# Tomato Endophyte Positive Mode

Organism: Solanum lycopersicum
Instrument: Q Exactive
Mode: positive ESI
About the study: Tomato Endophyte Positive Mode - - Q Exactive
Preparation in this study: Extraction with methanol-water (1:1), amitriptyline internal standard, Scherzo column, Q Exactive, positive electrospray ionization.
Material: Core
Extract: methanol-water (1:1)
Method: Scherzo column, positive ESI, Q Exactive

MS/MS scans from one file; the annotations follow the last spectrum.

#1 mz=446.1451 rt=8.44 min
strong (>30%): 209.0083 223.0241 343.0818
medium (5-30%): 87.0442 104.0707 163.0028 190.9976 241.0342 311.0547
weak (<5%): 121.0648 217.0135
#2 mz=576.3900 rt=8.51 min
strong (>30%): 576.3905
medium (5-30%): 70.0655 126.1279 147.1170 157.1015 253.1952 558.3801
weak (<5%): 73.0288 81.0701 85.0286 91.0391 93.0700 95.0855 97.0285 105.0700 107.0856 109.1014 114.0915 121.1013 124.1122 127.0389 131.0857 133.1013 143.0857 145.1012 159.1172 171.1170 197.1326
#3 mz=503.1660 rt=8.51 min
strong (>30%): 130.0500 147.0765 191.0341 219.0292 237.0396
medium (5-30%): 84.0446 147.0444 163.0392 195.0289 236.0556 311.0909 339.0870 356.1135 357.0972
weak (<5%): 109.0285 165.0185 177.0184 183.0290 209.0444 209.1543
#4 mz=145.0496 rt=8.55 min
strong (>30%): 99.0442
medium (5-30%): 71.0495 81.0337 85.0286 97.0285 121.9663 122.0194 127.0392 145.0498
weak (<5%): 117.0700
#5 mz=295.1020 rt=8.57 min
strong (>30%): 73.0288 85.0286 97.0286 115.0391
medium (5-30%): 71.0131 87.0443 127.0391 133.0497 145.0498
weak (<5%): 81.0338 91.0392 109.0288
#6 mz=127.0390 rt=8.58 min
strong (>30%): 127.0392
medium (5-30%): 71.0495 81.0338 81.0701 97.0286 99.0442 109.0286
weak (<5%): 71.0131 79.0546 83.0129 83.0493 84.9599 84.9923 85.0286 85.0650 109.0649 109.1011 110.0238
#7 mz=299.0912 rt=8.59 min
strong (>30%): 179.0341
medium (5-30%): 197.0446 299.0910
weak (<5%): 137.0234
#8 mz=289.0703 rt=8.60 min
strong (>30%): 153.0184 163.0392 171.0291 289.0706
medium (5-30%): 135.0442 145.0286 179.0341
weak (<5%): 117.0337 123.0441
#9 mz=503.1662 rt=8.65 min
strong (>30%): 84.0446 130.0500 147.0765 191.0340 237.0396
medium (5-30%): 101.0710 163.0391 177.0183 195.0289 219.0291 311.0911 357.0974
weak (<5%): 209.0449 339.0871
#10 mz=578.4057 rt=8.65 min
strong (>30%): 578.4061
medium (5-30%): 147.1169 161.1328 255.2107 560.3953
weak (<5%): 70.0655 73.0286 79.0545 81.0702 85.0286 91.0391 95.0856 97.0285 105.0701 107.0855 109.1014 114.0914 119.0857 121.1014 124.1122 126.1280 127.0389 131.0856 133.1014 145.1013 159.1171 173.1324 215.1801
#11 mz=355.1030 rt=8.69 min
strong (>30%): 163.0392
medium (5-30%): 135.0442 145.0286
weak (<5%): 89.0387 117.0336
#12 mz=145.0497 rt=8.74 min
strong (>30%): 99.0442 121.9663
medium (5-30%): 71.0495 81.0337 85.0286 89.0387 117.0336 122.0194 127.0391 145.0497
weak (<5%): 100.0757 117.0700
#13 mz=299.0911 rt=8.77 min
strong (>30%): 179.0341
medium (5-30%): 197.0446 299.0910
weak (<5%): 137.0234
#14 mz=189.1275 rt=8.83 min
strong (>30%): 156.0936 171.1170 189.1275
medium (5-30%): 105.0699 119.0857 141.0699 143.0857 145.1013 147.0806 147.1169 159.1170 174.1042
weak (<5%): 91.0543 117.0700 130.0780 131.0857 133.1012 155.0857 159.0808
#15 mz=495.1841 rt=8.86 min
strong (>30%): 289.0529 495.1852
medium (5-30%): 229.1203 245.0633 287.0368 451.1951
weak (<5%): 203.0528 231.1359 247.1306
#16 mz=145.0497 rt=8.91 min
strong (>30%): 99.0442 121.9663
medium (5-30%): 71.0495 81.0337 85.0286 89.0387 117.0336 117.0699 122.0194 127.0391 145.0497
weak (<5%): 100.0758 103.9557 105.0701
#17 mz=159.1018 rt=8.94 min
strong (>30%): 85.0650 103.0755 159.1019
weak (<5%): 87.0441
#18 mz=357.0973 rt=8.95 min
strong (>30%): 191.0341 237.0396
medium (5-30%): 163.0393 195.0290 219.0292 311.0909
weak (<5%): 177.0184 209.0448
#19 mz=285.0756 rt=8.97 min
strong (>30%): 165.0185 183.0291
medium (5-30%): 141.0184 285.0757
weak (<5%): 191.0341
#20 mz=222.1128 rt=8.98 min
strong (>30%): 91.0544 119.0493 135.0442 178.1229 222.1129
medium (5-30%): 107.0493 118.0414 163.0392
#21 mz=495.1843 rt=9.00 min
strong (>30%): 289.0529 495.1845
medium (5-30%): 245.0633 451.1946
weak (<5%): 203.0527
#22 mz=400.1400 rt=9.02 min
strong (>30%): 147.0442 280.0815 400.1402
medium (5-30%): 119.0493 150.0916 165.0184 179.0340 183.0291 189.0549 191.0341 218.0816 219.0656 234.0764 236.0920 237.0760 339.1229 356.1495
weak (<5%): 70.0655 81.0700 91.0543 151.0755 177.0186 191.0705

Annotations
1 (446.1451): Level 4: C22H24NO9+.
2 (576.3900): Ion formula C33H54NO7+; adduct and structure open. Likely class: Steroids and steroid derivatives. Confidence 1.00.
3 (503.1660): C24H27N2O10+; most likely C24H26N2O10 as [M+H]+. No structure assigned.
4 (145.0496): Ion formula C6H9O4+; adduct and structure open. Confidence 1.00.
5 (295.1020): Ion formula C11H19O9+; adduct and structure open. Confidence 1.00.
6 (127.0390): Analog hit: 3,4-dihydroxyphenylglycol | OCC(O)c1ccc(O)c(O)c1 | [M+H-H2O]+ | delta -26.0157 | -C2H2. That gives C6H7O3+. The scaffold is a hypothesis. May be an in-source fragment of 4.
7 (299.0912): Tentative composition C17H15O5+.
8 (289.0703): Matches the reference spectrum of Eriodictyol. Formula C15H12O6, ion [M+H]+, structure O=C1CC(c2ccc(O)c(O)c2)Oc2cc(O)cc(O)c21. Ambiguous: O=C1c2cc(O)cc(O)c2OCC1c1ccc(O)c(O)c1 fits too. Compound class: Phenylpropanoids and polyketides > Flavonoids.
9 (503.1662): C24H27N2O10+; most likely C24H26N2O10 as [M+H]+. No structure assigned.
10 (578.4057): Ion formula C33H56NO7+; adduct and structure open. Likely class: Steroids and steroid derivatives.
11 (355.1030): Neutral formula C16H18O9 ([M+H]+); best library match Chlorogenic Acid, SMILES O=C(C=Cc1ccc(O)c(O)c1)OC1CC(O)(C(=O)O)CC(O)C1O. The isomer Cryptochlorogenic acid (O=C(C=Cc1ccc(O)c(O)c1)OC1C(O)CC(O)(C(=O)O)CC1O) fits about as well. Compound class: Organooxygen compounds.
12 (145.0497): Ion formula C6H9O4+; adduct and structure open. Confidence 1.00.
13 (299.0911): Tentative composition C17H15O5+.
14 (189.1275): Ion formula C13H17O+; adduct and structure open.
15 (495.1841): C22H32NaO11+; most likely C22H32O11 as [M+Na]+. No structure assigned. Likely class: Prenol lipids. Confidence 0.99.
16 (145.0497): Ion formula C6H9O4+; adduct and structure open. Confidence 1.00.
17 (159.1018): Ion formula C8H15O3+; adduct and structure open.
18 (357.0973): Ion formula C19H17O7+; adduct and structure open.
19 (285.0756): Ion formula C16H13O5+; adduct and structure open. Possibly formed in the source. Confidence 1.00.
20 (222.1128): Ion formula C12H16NO3+; adduct and structure open. Confidence 1.00.
21 (495.1843): C22H32NaO11+; most likely C22H32O11 as [M+Na]+. No structure assigned. Likely class: Prenol lipids. Confidence 0.98.
22 (400.1400): C21H22NO7+; most likely C21H21NO7 as [M+H]+. No structure assigned.
